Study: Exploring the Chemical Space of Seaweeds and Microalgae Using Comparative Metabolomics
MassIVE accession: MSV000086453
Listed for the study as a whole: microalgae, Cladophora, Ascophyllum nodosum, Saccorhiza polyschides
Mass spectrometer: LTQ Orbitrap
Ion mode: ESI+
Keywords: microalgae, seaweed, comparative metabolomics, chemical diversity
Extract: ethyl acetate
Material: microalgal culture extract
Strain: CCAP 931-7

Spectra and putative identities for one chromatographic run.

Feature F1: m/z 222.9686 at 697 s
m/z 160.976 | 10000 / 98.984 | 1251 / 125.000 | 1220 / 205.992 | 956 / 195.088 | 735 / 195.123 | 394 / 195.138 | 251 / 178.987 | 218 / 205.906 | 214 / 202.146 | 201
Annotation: The ion is C4H10Cl2O4P+. Possibly formed in the source.

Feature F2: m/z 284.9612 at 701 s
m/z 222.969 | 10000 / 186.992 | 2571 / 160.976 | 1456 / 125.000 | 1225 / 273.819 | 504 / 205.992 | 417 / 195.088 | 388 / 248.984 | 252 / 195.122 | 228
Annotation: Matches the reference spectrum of Tris(2-chloroethyl) phosphate. Formula C6H12Cl3O4P, ion [M+H]+, structure ClCCOP(=O)(OCCCl)OCCCl. Class: Organic acids and derivatives / Organic phosphoric acids and derivatives.
Fragment ions: m/z 248.984 C6H12Cl2O4P+ (HCl lost)

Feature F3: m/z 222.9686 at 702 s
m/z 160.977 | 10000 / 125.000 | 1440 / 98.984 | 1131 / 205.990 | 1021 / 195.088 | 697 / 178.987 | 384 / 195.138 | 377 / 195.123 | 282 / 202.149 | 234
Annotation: The ion is C4H10Cl2O4P+. Possibly formed in the source.

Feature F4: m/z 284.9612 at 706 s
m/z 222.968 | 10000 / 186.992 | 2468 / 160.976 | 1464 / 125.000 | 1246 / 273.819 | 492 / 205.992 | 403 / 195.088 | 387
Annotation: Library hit: Tris(2-chloroethyl) phosphate; C6H12Cl3O4P; [M+H]+; O=P(OCCCl)(OCCCl)OCCCl. Compound class: Organic phosphoric acids and derivatives.

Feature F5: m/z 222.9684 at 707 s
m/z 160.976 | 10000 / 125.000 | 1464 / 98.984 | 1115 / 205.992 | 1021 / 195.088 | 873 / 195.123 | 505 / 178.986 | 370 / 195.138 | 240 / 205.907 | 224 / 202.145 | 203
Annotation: The ion is C4H10Cl2O4P+. Possibly formed in the source.

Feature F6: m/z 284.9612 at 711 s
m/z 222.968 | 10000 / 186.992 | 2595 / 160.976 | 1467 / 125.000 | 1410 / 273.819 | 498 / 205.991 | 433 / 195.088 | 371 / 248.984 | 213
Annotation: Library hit: Tris(2-chloroethyl) phosphate; C6H12Cl3O4P; [M+H]+; O=P(OCCCl)(OCCCl)OCCCl. Class: Organic phosphoric acids and derivatives.
Fragment ions: m/z 248.984 C6H12Cl2O4P+ (HCl lost)

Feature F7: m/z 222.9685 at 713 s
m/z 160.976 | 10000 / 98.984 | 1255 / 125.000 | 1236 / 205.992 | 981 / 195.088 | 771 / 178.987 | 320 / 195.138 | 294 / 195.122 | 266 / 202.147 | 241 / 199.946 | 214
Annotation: The ion is C4H10Cl2O4P+. Possibly formed in the source.

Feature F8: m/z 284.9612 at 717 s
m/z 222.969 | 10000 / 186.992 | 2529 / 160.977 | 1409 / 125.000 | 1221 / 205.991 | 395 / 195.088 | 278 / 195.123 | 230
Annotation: Tris(2-chloroethyl) phosphate, C6H12Cl3O4P, [M+H]+, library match (level 2). SMILES O=P(OCCCl)(OCCCl)OCCCl. Class: Organic phosphoric acids and derivatives.

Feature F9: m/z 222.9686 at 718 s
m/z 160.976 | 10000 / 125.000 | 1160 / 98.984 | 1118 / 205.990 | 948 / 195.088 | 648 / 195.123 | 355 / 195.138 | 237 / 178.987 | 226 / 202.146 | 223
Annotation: The ion is C4H10Cl2O4P+. Possibly formed in the source.

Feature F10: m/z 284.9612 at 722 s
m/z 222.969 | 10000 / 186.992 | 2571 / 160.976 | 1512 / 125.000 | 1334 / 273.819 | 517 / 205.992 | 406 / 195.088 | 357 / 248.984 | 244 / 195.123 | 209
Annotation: Level 2: Tris(2-chloroethyl) phosphate | C6H12Cl3O4P | [M+H]+ | O=P(OCCCl)(OCCCl)OCCCl. Belongs to Organic acids and derivatives / Organic phosphoric acids and derivatives.
Fragment ions: m/z 248.984 C6H12Cl2O4P+ (HCl lost)

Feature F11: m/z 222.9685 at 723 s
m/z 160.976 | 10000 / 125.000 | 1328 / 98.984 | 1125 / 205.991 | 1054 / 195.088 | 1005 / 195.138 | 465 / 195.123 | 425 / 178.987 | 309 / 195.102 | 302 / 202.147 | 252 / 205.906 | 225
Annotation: The ion is C4H10Cl2O4P+. Possibly formed in the source.

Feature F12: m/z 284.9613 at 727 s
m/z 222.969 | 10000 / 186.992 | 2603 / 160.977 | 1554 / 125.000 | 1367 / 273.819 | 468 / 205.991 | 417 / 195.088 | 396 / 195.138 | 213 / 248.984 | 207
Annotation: C6H12Cl3O4P, seen as [M+H]+. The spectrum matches Tris(2-chloroethyl) phosphate, O=P(OCCCl)(OCCCl)OCCCl (MSI level 2). Belongs to Organic acids and derivatives > Organic phosphoric acids and derivatives.
Fragment ions: m/z 248.984 C6H12Cl2O4P+ (HCl lost)

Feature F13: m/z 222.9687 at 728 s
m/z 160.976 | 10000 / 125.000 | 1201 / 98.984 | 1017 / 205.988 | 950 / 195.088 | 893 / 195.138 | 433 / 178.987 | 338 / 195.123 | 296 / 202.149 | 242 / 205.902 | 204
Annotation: The ion is C4H10Cl2O4P+. Possibly formed in the source.

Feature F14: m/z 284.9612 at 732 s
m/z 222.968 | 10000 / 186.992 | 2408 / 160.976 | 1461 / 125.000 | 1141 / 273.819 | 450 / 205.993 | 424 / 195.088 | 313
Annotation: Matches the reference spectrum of Tris(2-chloroethyl) phosphate. Formula C6H12Cl3O4P, ion [M+H]+, structure ClCCOP(=O)(OCCCl)OCCCl. Class: Organic phosphoric acids and derivatives.

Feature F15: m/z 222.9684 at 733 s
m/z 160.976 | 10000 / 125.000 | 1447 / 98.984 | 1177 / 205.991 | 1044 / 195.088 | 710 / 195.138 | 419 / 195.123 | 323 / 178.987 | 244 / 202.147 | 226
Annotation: The ion is C4H10Cl2O4P+. Possibly formed in the source.

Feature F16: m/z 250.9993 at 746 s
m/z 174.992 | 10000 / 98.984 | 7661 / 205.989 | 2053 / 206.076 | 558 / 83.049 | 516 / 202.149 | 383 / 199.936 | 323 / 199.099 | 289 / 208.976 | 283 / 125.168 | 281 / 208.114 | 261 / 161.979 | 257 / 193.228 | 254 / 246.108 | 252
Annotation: The ion is C6H14Cl2O4P+. Possibly formed in the source.
Fragment ions: m/z 83.049 C5H7O+ (CH7Cl2O3P lost)

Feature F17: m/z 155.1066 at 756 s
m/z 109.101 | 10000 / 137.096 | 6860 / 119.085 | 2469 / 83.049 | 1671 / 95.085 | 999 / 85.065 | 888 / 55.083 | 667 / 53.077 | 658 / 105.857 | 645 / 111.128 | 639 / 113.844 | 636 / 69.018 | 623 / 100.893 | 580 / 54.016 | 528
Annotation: The ion is C9H15O2+.
Fragment ions: m/z 137.096 C9H13O+ (H2O lost) | m/z 119.085 C9H11+ (2 H2O lost) | m/z 109.101 C8H13+ (CH2O2 lost) | m/z 95.085 C7H11+ (C2H4O2 lost) | m/z 85.065 C5H9O+ (C4H6O lost) | m/z 83.049 C5H7O+ (C4H8O lost)

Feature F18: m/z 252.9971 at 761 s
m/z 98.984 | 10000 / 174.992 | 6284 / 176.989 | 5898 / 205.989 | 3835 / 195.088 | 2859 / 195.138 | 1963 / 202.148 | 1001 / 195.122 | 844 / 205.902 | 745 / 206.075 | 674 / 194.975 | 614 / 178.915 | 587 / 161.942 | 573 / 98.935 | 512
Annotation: Unknown.

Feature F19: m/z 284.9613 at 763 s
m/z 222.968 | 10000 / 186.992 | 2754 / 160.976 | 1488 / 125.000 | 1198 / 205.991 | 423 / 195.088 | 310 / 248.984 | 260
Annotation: Tris(2-chloroethyl) phosphate, C6H12Cl3O4P, [M+H]+, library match (level 2). SMILES O=P(OCCCl)(OCCCl)OCCCl. Class: Organic acids and derivatives > Organic phosphoric acids and derivatives.
Fragment ions: m/z 248.984 C6H12Cl2O4P+ (HCl lost)

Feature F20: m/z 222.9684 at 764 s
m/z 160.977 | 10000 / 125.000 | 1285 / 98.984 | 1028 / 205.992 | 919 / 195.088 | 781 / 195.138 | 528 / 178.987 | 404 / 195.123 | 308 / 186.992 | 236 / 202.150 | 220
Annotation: The ion is C4H10Cl2O4P+. Possibly formed in the source.

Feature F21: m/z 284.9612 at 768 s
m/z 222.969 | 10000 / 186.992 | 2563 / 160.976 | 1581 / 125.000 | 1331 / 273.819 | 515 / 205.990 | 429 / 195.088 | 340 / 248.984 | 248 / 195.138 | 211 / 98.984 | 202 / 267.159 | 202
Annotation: C6H12Cl3O4P, seen as [M+H]+. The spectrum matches Tris(2-chloroethyl) phosphate, O=P(OCCCl)(OCCCl)OCCCl (MSI level 2). Compound class: Organic acids and derivatives > Organic phosphoric acids and derivatives.
Fragment ions: m/z 248.984 C6H12Cl2O4P+ (HCl lost)

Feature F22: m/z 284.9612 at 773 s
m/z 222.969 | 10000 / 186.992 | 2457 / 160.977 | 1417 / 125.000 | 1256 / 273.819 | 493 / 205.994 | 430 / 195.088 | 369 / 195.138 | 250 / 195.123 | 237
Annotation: [M+H]+, C6H12Cl3O4P, C(CCl)OP(=O)(OCCCl)OCCCl, Tris(2-chloroethyl) phosphate [level 2]. Compound class: Organic phosphoric acids and derivatives.

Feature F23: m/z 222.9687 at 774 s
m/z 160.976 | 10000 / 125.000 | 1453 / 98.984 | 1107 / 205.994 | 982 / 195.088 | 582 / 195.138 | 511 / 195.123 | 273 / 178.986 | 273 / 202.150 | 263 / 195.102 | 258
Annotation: The ion is C4H10Cl2O4P+. Possibly formed in the source.

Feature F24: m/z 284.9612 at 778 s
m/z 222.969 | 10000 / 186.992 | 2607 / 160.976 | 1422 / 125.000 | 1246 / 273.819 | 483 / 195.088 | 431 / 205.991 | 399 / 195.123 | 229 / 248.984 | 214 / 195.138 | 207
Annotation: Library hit: Tris(2-chloroethyl) phosphate; C6H12Cl3O4P; [M+H]+; O=P(OCCCl)(OCCCl)OCCCl. (Organic acids and derivatives / Organic phosphoric acids and derivatives).
Fragment ions: m/z 248.984 C6H12Cl2O4P+ (HCl lost)

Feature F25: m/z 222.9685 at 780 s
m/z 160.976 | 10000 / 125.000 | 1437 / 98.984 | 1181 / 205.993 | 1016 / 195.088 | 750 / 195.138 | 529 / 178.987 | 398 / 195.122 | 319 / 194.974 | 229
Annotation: The ion is C4H10Cl2O4P+. Possibly formed in the source.

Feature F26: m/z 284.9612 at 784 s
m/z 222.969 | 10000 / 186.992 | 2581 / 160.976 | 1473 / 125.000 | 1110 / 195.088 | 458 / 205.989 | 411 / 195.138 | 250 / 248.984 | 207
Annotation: Putatively Tris(2-chloroethyl) phosphate (C6H12Cl3O4P, [M+H]+): O=P(OCCCl)(OCCCl)OCCCl. (Organic acids and derivatives > Organic phosphoric acids and derivatives).
Fragment ions: m/z 248.984 C6H12Cl2O4P+ (HCl lost)

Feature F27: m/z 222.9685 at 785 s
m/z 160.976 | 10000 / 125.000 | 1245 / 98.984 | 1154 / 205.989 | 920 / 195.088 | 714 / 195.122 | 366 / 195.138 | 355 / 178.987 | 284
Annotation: The ion is C4H10Cl2O4P+. Possibly formed in the source.

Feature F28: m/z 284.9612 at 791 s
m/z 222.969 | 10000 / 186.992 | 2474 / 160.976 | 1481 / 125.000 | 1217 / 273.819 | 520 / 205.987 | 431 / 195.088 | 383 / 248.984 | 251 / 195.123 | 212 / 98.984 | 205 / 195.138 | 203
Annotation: Level 2: Tris(2-chloroethyl) phosphate | C6H12Cl3O4P | [M+H]+ | O=P(OCCCl)(OCCCl)OCCCl. Class: Organic acids and derivatives / Organic phosphoric acids and derivatives.
Fragment ions: m/z 248.984 C6H12Cl2O4P+ (HCl lost)

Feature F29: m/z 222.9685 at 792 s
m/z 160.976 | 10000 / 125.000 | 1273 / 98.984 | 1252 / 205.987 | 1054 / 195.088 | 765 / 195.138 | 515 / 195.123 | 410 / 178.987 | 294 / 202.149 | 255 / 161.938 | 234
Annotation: The ion is C4H10Cl2O4P+. Possibly formed in the source.

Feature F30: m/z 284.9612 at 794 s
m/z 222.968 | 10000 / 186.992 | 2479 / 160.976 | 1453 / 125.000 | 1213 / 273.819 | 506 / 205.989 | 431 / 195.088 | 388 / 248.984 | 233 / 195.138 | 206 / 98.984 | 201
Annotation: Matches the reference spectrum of Tris(2-chloroethyl) phosphate. Formula C6H12Cl3O4P, ion [M+H]+, structure O=P(OCCCl)(OCCCl)OCCCl. Belongs to Organic acids and derivatives > Organic phosphoric acids and derivatives.
Fragment ions: m/z 248.984 C6H12Cl2O4P+ (HCl lost)

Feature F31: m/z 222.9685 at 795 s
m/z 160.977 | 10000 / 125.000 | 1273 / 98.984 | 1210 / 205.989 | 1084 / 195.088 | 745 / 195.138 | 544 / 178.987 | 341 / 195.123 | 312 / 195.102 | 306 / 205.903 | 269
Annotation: The ion is C4H10Cl2O4P+. Possibly formed in the source.

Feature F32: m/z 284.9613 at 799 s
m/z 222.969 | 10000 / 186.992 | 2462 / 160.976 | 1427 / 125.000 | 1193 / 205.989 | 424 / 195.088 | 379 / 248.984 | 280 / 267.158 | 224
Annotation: Putatively Tris(2-chloroethyl) phosphate (C6H12Cl3O4P, [M+H]+): O=P(OCCCl)(OCCCl)OCCCl. Compound class: Organic acids and derivatives / Organic phosphoric acids and derivatives.
Fragment ions: m/z 248.984 C6H12Cl2O4P+ (HCl lost)

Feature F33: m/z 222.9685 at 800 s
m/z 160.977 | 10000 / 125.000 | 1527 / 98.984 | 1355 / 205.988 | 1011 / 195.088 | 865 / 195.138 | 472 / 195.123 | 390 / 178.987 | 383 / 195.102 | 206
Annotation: The ion is C4H10Cl2O4P+. Possibly formed in the source.
